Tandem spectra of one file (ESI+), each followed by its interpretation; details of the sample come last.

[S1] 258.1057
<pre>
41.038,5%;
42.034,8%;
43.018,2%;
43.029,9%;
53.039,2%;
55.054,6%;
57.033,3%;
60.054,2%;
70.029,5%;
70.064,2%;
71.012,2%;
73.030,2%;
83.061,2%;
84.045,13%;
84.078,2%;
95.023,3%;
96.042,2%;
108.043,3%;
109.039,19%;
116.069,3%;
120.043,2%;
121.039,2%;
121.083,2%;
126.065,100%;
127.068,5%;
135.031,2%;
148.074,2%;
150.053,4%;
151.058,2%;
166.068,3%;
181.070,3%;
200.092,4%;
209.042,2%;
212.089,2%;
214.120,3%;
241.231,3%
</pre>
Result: Assigned ions: 126.065 C5H8N3O+, 109.039 C5H5N2O+. C10H16N3O5+; most likely C10H15N3O5 as [M+H]+. No structure assigned. Confidence 0.92. RT = 2.2 min Energy setting: 20.
Structure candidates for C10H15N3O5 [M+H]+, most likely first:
- 5-Methylcytidine, Cc1cn(C2OC(CO)C(O)C2O)c(=O)nc1N, p=32%
- not listed, p=68%

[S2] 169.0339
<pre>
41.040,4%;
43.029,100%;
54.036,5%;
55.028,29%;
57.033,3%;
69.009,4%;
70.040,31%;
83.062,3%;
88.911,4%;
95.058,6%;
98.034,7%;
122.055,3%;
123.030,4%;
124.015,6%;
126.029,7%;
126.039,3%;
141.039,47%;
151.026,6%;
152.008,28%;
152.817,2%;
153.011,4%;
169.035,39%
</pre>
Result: Fragments: 141.039 C4H5N4O2+, 98.034 C3H4N3O+, 55.028 C2H3N2+. The ion is C5H5N4O3+. Confidence 1.00. RT = 2.2 min Energy setting: 20.

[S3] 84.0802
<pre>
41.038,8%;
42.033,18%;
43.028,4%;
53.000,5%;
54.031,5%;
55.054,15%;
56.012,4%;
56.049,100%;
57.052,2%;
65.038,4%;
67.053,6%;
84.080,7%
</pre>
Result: The ion is C5H10N+. Confidence 1.00. RT = 2.2 min Energy setting: 20.
Structure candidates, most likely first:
- Prolinol, OCC1CCCN1 as [M+H-H2O]+, p=13%
- piperidin-3-ol, OC1CCCNC1 as [M+H-H2O]+, p=10%
- Tetrahydropyridine, C1=CNCCC1 as [M+H]+, p=5%
- not listed, p=72%

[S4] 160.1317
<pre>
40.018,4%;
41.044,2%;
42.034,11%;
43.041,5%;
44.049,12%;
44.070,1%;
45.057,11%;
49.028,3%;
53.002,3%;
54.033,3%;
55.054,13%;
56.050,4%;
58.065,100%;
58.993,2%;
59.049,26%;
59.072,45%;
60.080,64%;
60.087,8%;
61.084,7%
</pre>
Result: The ion is C8H18NO2+. Class: Carboxylic acids and derivatives. Confidence 1.00. RT = 2.2 min Energy setting: 20.

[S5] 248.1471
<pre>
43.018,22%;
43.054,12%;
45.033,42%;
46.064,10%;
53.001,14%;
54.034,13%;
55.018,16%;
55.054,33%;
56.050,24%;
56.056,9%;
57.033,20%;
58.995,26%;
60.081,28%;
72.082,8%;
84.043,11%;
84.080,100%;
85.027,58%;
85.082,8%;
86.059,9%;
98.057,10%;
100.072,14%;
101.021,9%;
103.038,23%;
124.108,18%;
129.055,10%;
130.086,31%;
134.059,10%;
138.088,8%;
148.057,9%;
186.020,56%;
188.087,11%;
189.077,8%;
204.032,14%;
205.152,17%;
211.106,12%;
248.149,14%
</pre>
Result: Main product ions: 85.027 C4H5O2+, 84.080 C5H10N+, 55.054 C4H7+, 45.033 C2H5O+. Lipid: CAR 4:0;O (C11H21NO5, [M+H]+). RT = 2.2 min Energy setting: 20.

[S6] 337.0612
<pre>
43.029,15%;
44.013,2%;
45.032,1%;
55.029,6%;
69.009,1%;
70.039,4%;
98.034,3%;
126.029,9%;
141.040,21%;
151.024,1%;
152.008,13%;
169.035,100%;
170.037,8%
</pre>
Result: The ion is C10H9N8O6+. Confidence 0.96. RT = 2.2 min Energy setting: 20.

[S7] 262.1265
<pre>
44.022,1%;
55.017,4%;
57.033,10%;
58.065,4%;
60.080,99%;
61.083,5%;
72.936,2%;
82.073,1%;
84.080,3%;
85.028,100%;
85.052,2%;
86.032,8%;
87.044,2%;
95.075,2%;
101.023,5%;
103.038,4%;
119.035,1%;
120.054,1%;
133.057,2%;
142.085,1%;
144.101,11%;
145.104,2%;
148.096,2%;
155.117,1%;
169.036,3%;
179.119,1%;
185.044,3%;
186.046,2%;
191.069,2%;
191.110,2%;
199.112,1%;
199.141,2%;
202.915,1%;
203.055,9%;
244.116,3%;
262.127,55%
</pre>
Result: Fragments: 144.101 C7H14NO2+, 85.028 C4H5O2+, 60.080 C3H10N+. CAR 4:1;O2, C11H19NO6, [M+H]+; acylcarnitine by its class-specific fragments. Only the carbons, unsaturation and extra oxygens of the chain are known. RT = 2.3 min Energy setting: 20.

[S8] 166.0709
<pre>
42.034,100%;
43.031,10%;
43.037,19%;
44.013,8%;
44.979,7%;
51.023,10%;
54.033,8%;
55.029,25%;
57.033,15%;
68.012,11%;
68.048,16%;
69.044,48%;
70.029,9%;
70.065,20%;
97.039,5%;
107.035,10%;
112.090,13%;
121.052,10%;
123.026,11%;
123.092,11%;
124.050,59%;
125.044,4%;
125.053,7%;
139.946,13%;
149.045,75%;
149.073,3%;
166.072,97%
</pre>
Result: Fragment formulas: 149.045 C6H5N4O+, 42.034 C2H4N+. C6H8N5O+; most likely C6H7N5O as [M+H]+. No structure assigned. Class: Imidazopyrimidines. Confidence 0.95. RT = 2.3 min Energy setting: 20.
Structure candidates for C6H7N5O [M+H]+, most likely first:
- 7-MeG, Cn1cnc2nc(N)nc(O)c21, p=24%
- 9-Methylguanine, Cn1cnc2c(O)nc(N)nc21, p=6%
- not listed, p=70%

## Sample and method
Species: Homo sapiens
Mass spectrometer: Bruker TIMS tof MS
Material: urine
Extract: FASP residue (concentrate)
Sample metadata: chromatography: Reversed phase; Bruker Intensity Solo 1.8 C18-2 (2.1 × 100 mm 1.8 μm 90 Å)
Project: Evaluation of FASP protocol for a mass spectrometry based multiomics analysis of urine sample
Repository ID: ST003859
